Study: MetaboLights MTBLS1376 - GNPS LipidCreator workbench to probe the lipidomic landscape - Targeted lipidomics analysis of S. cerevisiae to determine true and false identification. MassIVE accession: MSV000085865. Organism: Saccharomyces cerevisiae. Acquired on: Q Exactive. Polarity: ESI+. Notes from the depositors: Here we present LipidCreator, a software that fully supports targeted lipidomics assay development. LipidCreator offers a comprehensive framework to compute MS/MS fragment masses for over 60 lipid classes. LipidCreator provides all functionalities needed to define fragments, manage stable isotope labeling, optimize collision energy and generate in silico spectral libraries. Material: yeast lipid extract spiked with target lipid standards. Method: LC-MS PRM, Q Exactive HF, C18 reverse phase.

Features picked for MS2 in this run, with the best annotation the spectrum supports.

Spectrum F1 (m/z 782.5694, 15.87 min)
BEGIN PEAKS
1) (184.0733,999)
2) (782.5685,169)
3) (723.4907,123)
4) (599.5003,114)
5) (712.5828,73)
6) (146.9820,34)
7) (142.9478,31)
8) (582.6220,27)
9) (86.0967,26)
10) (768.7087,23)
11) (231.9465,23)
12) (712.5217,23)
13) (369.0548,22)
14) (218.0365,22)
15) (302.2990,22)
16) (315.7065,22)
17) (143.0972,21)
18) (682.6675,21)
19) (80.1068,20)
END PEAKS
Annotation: [M+H]+ of PC 36:4, C44H80NO8P.

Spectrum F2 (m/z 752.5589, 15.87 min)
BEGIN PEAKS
1) (361.2734,999) = C23H37O3+
2) (392.2922,419) = C20H43NO4P+
3) (262.9068,326)
4) (360.8840,208)
5) (203.1796,94) = C15H23+
6) (611.5387,69) = C41H71O3+
7) (269.2264,61) = C20H29+
8) (119.0857,57) = C9H11+
9) (712.4904,52)
10) (121.1013,31)
11) (95.0857,29)
12) (133.1011,29)
13) (693.4489,22)
14) (81.0703,18)
15) (121.8640,18)
16) (98.8554,16)
17) (307.2987,16)
18) (294.3152,16)
19) (569.4512,16)
20) (332.0270,16)
21) (155.9276,15)
22) (135.1167,14)
23) (74.8745,12)
24) (107.0857,12)
END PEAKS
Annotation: [M+H]+ of PE O-38:5, C43H78NO7P.

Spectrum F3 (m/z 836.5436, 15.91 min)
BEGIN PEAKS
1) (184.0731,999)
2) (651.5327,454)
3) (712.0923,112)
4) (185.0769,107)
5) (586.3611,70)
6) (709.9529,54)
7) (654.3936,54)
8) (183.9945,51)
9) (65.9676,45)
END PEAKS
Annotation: PS 40:6, C46H78NO10P, [M+H]+; phosphatidylserine by its class-specific fragments.

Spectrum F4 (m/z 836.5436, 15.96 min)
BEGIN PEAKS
1) (184.0733,999)
2) (651.5374,542) = C39H74NO4P+•
3) (712.0600,297)
4) (185.0770,129)
5) (674.5983,78)
6) (559.3696,69)
7) (544.0290,68)
8) (775.0228,62)
9) (638.0942,61)
10) (126.9893,56)
END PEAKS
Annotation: Level 3: PS 40:6 | C46H78NO10P | [M+H]+.

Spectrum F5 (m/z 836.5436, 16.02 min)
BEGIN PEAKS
1) (184.0733,999)
2) (651.5328,490)
3) (185.0771,315)
4) (712.5862,261) = C45H78NO5+
5) (656.5945,80)
6) (615.8825,72)
7) (174.1306,66)
8) (88.0674,65)
9) (321.9906,64)
10) (172.1287,64)
11) (286.7361,64)
12) (248.2282,63)
13) (275.0097,62) = C13H8O5P+
14) (258.0674,60)
15) (103.9100,58)
16) (369.7188,57)
17) (208.9896,56)
END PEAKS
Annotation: Fragments are those of a phosphatidylserine. Mass fits PS 40:6, C46H78NO10P, as [M+H]+. Sum composition; the individual chains are not resolved.

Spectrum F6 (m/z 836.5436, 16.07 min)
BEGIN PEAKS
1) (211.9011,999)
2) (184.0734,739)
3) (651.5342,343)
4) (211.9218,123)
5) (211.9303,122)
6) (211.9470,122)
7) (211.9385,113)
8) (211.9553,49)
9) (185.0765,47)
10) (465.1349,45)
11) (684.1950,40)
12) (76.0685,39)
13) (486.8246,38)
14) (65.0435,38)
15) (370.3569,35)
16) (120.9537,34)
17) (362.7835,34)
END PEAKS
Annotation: Level 3: PS 40:6 | C46H78NO10P | [M+H]+.

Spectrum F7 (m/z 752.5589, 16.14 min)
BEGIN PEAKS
1) (361.2736,999) = C23H37O3+
2) (392.2930,381) = C20H43NO4P+
3) (262.9073,190)
4) (360.8837,69)
5) (712.5980,54)
6) (269.2264,52) = C20H29+
7) (693.4478,46)
8) (611.5402,42) = C41H71O3+
9) (203.1800,37)
10) (133.1012,32)
11) (212.2471,32)
12) (239.1965,32)
13) (92.0653,30)
14) (63.0354,26)
15) (98.9932,26)
END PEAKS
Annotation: The ion is C43H79NO7P+. Class: Glycerophospholipids.

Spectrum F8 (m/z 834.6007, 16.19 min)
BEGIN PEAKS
1) (184.0734,999)
2) (142.9481,551)
3) (616.4990,113) = C39H69O3P+•
4) (834.5979,74) = C48H85NO8P+ (precursor)
5) (712.7670,27)
6) (207.9980,15)
END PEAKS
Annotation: PC 40:6, C48H84NO8P, [M+H]+; phosphatidylcholine by its class-specific fragments. Only the total of carbons and double bonds is known.
